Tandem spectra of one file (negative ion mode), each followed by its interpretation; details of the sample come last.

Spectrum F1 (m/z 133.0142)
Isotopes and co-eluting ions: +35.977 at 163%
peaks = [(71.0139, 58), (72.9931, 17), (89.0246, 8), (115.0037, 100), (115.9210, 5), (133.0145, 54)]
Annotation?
Ion formula C4H5O5-; adduct and structure open. Class: Hydroxy acids and derivatives. RT 7.4 min. CE 40.
Annotated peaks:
71.0139: C3H3O2- (loss of CH2O3)
72.9931: C2HO3- (loss of C2H4O2)
89.0246: C3H5O3- (loss of CO2)
115.0037: C4H3O4- (loss of H2O)
133.0145: C4H5O5- (precursor)

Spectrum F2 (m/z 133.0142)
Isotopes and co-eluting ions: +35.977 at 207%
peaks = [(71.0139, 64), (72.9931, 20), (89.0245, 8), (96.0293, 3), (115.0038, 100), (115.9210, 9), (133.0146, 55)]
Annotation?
Ion formula C4H5O5-; adduct and structure open. Class: Hydroxy acids and derivatives. RT 7.3 min. CE 40.
Annotated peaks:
71.0139: C3H3O2- (loss of CH2O3)
72.9931: C2HO3- (loss of C2H4O2)
89.0245: C3H5O3- (loss of CO2)
115.0038: C4H3O4- (loss of H2O)
133.0146: C4H5O5- (precursor)

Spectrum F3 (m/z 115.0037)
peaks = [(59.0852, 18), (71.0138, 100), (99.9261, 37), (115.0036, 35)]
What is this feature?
Ion C4H3O4-, likely [M-H]- of C4H4O4; structure open. RT 7.4 min. CE 10.
Candidates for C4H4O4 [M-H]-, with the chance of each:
0.41 Fumaric acid, O=C(O)C=CC(=O)O
0.05 2-methyl-3-oxooxirane-2-carboxylic acid, CC1(C(=O)O)OC1=O
0.05 3-hydroxy-4-oxobut-2-enoic acid, O=CC(O)=CC(=O)O
0.49 something else
Annotated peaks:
71.0138: C3H3O2- (loss of CO2)
115.0036: C4H3O4- (precursor)

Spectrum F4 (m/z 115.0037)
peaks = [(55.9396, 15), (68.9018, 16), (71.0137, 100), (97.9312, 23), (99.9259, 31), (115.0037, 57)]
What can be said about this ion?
Ion C4H3O4-, likely [M-H]- of C4H4O4; structure open. RT 7.3 min. CE 10.
Candidates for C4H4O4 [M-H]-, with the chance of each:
0.46 Fumaric acid, O=C(O)C=CC(=O)O
0.11 2-oxooxetane-3-carboxylic acid, O=C(O)C1COC1=O
0.06 2-methyl-3-oxooxirane-2-carboxylic acid, CC1(C(=O)O)OC1=O
0.37 something else
Annotated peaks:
71.0137: C3H3O2- (loss of CO2)
115.0037: C4H3O4- (precursor)

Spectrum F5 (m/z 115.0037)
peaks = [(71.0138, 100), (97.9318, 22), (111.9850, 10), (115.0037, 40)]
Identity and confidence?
Ion C4H3O4-, likely [M-H]- of C4H4O4; structure open. RT 6.9 min. CE 10.
Candidates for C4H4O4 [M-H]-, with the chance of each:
0.41 Fumaric acid, O=C(O)C=CC(=O)O
0.06 2-methyl-3-oxooxirane-2-carboxylic acid, CC1(C(=O)O)OC1=O
0.05 3-hydroxy-4-oxobut-2-enoic acid, O=CC(O)=CC(=O)O
0.48 something else
Annotated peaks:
71.0138: C3H3O2- (loss of CO2)
115.0037: C4H3O4- (precursor)

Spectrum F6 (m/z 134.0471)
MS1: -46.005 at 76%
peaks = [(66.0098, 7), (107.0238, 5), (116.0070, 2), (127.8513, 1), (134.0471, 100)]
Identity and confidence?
Ion formula C5H4N5-; adduct and structure open. RT 7.4 min. CE 10.

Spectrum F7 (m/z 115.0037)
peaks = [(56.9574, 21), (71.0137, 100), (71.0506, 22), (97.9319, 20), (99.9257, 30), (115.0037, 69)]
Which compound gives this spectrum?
Ion C4H3O4-, likely [M-H]- of C4H4O4; structure open. RT 7.2 min. CE 10.
Candidates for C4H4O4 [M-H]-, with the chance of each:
0.36 Fumaric acid, O=C(O)C=CC(=O)O
0.06 3-hydroxy-4-oxobut-2-enoic acid, O=CC(O)=CC(=O)O
0.05 3,4-dioxobutanoic acid, O=CC(=O)CC(=O)O
0.53 something else
Annotated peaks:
71.0137: C3H3O2- (loss of CO2)
115.0037: C4H3O4- (precursor)

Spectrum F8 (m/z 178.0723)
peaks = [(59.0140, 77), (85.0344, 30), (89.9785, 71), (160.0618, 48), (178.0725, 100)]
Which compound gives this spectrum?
Ion formula C6H12NO5-; adduct and structure open. RT 6.9 min. CE 30.
Annotated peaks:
59.0140: C2H3O2- (loss of C4H9NO3)
160.0618: C6H10NO4- (loss of H2O)
178.0725: C6H12NO5- (precursor)

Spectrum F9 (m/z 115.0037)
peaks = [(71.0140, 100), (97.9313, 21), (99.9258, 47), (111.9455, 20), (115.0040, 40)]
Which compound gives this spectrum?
Ion C4H3O4-, likely [M-H]- of C4H4O4; structure open. RT 7.5 min. CE 10.
Candidates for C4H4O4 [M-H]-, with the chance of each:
0.48 Fumaric acid, O=C(O)C=CC(=O)O
0.06 2-methyl-3-oxooxirane-2-carboxylic acid, CC1(C(=O)O)OC1=O
0.05 3-hydroxy-4-oxobut-2-enoic acid, O=CC(O)=CC(=O)O
0.41 something else
Annotated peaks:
71.0140: C3H3O2- (loss of CO2)
115.0040: C4H3O4- (precursor)

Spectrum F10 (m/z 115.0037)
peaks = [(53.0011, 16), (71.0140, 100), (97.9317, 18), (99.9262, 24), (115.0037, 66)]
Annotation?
Ion C4H3O4-, likely [M-H]- of C4H4O4; structure open. RT 7.1 min. CE 10.
Candidates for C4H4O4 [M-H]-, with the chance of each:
0.18 Fumaric acid, O=C(O)C=CC(=O)O
0.07 3-hydroxy-4-oxobut-2-enoic acid, O=CC(O)=CC(=O)O
0.75 something else
Annotated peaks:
71.0140: C3H3O2- (loss of CO2)
115.0037: C4H3O4- (precursor)

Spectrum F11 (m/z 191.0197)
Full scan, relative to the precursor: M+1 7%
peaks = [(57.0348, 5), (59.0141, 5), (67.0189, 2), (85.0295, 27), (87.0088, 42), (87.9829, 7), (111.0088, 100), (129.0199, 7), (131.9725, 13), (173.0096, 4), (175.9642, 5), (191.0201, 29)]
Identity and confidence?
Neutral formula C6H8O7 ([M-H]-); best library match Citric acid, SMILES O=C(O)CC(O)(CC(=O)O)C(=O)O. Compound class: Carboxylic acids and derivatives. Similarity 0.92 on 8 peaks. RT 6.9 min. CE 30.
Annotated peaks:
57.0348: C3H5O- (loss of C3H2O6)
67.0189: C4H3O- (loss of C2H4O6)
85.0295: C4H5O2- (loss of C2H2O5)
87.0088: C3H3O3- (loss of C3H4O4)
111.0088: C5H3O3- (loss of CH4O4)
129.0199: C5H5O4- (loss of CH2O3)
173.0096: C6H5O6- (loss of H2O)
191.0201: C6H7O7- (precursor)

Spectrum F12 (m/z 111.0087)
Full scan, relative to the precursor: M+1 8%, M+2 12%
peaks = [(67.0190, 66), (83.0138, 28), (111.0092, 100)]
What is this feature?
Ion C5H3O3-, likely [M-H]- of C5H4O3; structure open. RT 7.1 min. CE 30.
Candidates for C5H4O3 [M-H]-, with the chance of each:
0.08 5-hydroxyfuran-2-carbaldehyde, O=Cc1ccc(O)o1
0.08 5-hydroxypyran-2-one, O=c1ccc(O)co1
0.06 4-hydroxy-5-methylidenefuran-2-one, C=C1OC(=O)C=C1O
0.06 3-hydroxy-2H-pyran-2-one, O=c1occcc1O
0.72 something else
Annotated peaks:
67.0190: C4H3O- (loss of CO2)
83.0138: C4H3O2- (loss of CO)
111.0092: C5H3O3- (precursor)

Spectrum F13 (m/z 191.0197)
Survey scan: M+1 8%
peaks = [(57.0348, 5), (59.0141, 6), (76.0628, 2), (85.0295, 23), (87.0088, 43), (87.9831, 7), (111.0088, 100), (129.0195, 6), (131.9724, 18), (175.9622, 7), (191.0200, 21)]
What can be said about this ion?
Neutral formula C6H8O7 ([M-H]-); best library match Citric acid, SMILES O=C(O)CC(O)(CC(=O)O)C(=O)O. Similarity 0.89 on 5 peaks. RT 7.0 min. CE 30.
Annotated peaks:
57.0348: C3H5O- (loss of C3H2O6)
85.0295: C4H5O2- (loss of C2H2O5)
87.0088: C3H3O3- (loss of C3H4O4)
111.0088: C5H3O3- (loss of CH4O4)
129.0195: C5H5O4- (loss of CH2O3)
191.0200: C6H7O7- (precursor)

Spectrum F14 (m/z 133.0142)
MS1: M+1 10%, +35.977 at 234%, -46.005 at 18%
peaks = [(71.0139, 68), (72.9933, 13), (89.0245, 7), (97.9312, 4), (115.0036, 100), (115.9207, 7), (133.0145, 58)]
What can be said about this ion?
Ion formula C4H5O5-; adduct and structure open. Class: Hydroxy acids and derivatives. RT 7.4 min. CE 40.
Annotated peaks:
71.0139: C3H3O2- (loss of CH2O3)
72.9933: C2HO3- (loss of C2H4O2)
89.0245: C3H5O3- (loss of CO2)
115.0036: C4H3O4- (loss of H2O)
133.0145: C4H5O5- (precursor)

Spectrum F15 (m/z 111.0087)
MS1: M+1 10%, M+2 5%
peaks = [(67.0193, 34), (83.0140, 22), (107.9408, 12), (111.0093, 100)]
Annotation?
Ion C5H3O3-, likely [M-H]- of C5H4O3; structure open. RT 6.9 min. CE 30.
Candidates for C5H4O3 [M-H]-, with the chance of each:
0.30 3-Furoic acid, O=C(O)c1ccoc1
0.08 Itaconic anhydride, C=C1CC(=O)OC1=O
0.07 3-hydroxy-2H-pyran-2-one, O=c1occcc1O
0.55 something else
Annotated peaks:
67.0193: C4H3O- (loss of CO2)
83.0140: C4H3O2- (loss of CO)
111.0093: C5H3O3- (precursor)

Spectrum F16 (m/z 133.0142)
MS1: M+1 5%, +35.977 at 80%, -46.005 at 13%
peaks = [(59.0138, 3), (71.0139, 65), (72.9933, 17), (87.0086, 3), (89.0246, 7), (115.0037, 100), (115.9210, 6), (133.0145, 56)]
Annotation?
Malic acid, C4H6O5, [M-H]-, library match (level 2). SMILES O=C(O)CC(O)C(=O)O. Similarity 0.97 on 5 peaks. RT 6.9 min. CE 40.
Annotated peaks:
71.0139: C3H3O2- (loss of CH2O3)
72.9933: C2HO3- (loss of C2H4O2)
87.0086: C3H3O3- (loss of CH2O2)
89.0246: C3H5O3- (loss of CO2)
115.0037: C4H3O4- (loss of H2O)
133.0145: C4H5O5- (precursor)

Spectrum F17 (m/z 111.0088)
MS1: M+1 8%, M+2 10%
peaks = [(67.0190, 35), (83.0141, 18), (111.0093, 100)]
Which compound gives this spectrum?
Ion C5H3O3-, likely [M-H]- of C5H4O3; structure open. RT 7.0 min. CE 30.
Candidates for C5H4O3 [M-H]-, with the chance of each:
0.08 5-hydroxyfuran-2-carbaldehyde, O=Cc1ccc(O)o1
0.08 5-hydroxypyran-2-one, O=c1ccc(O)co1
0.06 4-hydroxy-5-methylidenefuran-2-one, C=C1OC(=O)C=C1O
0.06 3-hydroxy-2H-pyran-2-one, O=c1occcc1O
0.72 something else
Annotated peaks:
67.0190: C4H3O- (loss of CO2)
83.0141: C4H3O2- (loss of CO)
111.0093: C5H3O3- (precursor)

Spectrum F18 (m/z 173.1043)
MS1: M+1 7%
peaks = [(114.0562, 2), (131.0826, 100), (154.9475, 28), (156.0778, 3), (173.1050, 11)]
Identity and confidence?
[M-H]- of C6H14N4O2: Arginine, NC(N)=NCCCC(N)C(=O)O. RT 7.1 min. CE 40.
Candidates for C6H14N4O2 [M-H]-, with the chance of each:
0.90 Arginine, NC(N)=NCCCC(N)C(=O)O
0.10 something else
Annotated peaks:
131.0826: C5H11N2O2- (loss of CH2N2)
173.1050: C6H13N4O2- (precursor)

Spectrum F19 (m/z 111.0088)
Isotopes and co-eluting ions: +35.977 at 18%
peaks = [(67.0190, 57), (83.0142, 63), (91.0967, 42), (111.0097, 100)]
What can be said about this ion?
Ion formula C5H3O3-; adduct and structure open. May be an in-source fragment. RT 7.4 min. CE 30.
Annotated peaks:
67.0190: C4H3O- (loss of CO2)
83.0142: C4H3O2- (loss of CO)
111.0097: C5H3O3- (precursor)

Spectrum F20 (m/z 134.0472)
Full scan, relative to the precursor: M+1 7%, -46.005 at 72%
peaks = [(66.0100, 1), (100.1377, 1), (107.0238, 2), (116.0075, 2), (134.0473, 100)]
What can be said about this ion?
Ion formula C5H4N5-; adduct and structure open. RT 7.1 min. CE 10.

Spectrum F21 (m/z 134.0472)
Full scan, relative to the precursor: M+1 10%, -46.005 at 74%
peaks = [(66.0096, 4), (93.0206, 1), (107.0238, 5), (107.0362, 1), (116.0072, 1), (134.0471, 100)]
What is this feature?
Ion formula C5H4N5-; adduct and structure open. RT 7.3 min. CE 10.
Annotated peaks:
107.0362: C4H3N4- (loss of HCN)
134.0471: C5H4N5- (precursor)

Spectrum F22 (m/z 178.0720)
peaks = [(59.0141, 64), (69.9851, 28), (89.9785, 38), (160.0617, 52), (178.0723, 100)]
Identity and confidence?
Ion formula C6H12NO5-; adduct and structure open. RT 7.3 min. CE 30.
Annotated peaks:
59.0141: C2H3O2- (loss of C4H9NO3)
160.0617: C6H10NO4- (loss of H2O)
178.0723: C6H12NO5- (precursor)

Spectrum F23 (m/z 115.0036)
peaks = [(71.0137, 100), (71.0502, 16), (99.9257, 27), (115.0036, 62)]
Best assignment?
Ion C4H3O4-, likely [M-H]- of C4H4O4; structure open. RT 7.0 min. CE 10.
Candidates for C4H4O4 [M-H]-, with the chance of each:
0.16 Fumaric acid, O=C(O)C=CC(=O)O
0.07 3-hydroxy-4-oxobut-2-enoic acid, O=CC(O)=CC(=O)O
0.03 2-oxooxetane-3-carboxylic acid, O=C(O)C1COC1=O
0.74 something else
Annotated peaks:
71.0137: C3H3O2- (loss of CO2)
115.0036: C4H3O4- (precursor)

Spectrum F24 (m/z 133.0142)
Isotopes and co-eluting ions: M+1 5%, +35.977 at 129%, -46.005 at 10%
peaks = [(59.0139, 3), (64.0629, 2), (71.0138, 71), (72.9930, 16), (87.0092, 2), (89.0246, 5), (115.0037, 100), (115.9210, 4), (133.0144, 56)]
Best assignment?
Ion formula C4H5O5-; adduct and structure open. Class: Hydroxy acids and derivatives. RT 7.1 min. CE 40.
Annotated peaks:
71.0138: C3H3O2- (loss of CH2O3)
72.9930: C2HO3- (loss of C2H4O2)
89.0246: C3H5O3- (loss of CO2)
115.0037: C4H3O4- (loss of H2O)
133.0144: C4H5O5- (precursor)

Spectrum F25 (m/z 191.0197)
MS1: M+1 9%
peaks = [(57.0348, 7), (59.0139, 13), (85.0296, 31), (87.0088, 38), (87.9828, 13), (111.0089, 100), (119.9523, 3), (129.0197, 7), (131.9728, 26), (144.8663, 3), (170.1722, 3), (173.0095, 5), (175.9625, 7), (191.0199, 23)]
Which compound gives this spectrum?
Level 3: C6H8O7 | [M-H]- | Citric acid or isomer | O=C(O)CC(O)(CC(=O)O)C(=O)O. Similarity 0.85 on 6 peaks. RT 7.1 min. CE 30.
Annotated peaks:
57.0348: C3H5O- (loss of C3H2O6)
85.0296: C4H5O2- (loss of C2H2O5)
87.0088: C3H3O3- (loss of C3H4O4)
111.0089: C5H3O3- (loss of CH4O4)
129.0197: C5H5O4- (loss of CH2O3)
173.0095: C6H5O6- (loss of H2O)
191.0199: C6H7O7- (precursor)

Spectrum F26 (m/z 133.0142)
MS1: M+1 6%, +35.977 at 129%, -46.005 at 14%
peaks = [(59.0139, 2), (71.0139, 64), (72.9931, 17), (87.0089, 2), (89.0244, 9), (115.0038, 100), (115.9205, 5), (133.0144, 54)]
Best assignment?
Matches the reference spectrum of Malic acid. Formula C4H6O5, ion [M-H]-, structure O=C(O)CC(O)C(=O)O. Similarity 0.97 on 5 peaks. RT 7.0 min. CE 40.
Annotated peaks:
71.0139: C3H3O2- (loss of CH2O3)
72.9931: C2HO3- (loss of C2H4O2)
87.0089: C3H3O3- (loss of CH2O2)
89.0244: C3H5O3- (loss of CO2)
115.0038: C4H3O4- (loss of H2O)
133.0144: C4H5O5- (precursor)

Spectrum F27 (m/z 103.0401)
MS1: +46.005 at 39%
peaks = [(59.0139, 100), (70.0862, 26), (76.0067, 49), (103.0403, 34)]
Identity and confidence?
Ion formula C4H7O3-; adduct and structure open. RT 7.0 min. CE 40.
Annotated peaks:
59.0139: C2H3O2- (loss of C2H4O)
103.0403: C4H7O3- (precursor)

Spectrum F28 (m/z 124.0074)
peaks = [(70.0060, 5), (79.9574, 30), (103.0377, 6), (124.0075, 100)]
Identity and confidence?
Ion C2H6NO3S-, likely [M-H]- of C2H7NO3S; structure open. RT 7.3 min. CE 30.
Candidates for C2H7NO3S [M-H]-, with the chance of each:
0.48 Taurine, NCCS(=O)(=O)O
0.04 dimethylsulfamic acid, CN(C)S(=O)(=O)O
0.48 something else

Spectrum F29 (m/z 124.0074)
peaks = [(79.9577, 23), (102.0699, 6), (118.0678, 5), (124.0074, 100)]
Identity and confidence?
Ion C2H6NO3S-, likely [M-H]- of C2H7NO3S; structure open. RT 6.9 min. CE 30.
Candidates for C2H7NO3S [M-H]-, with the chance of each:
0.48 Taurine, NCCS(=O)(=O)O
0.04 N-hydroxyethanesulfonimidic acid, CCS(=O)(O)=NO
0.03 dimethylsulfamic acid, CN(C)S(=O)(=O)O
0.45 something else

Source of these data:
Acquired on: Thermo Orbitrap Exploris 120
Run type: pooled QC
This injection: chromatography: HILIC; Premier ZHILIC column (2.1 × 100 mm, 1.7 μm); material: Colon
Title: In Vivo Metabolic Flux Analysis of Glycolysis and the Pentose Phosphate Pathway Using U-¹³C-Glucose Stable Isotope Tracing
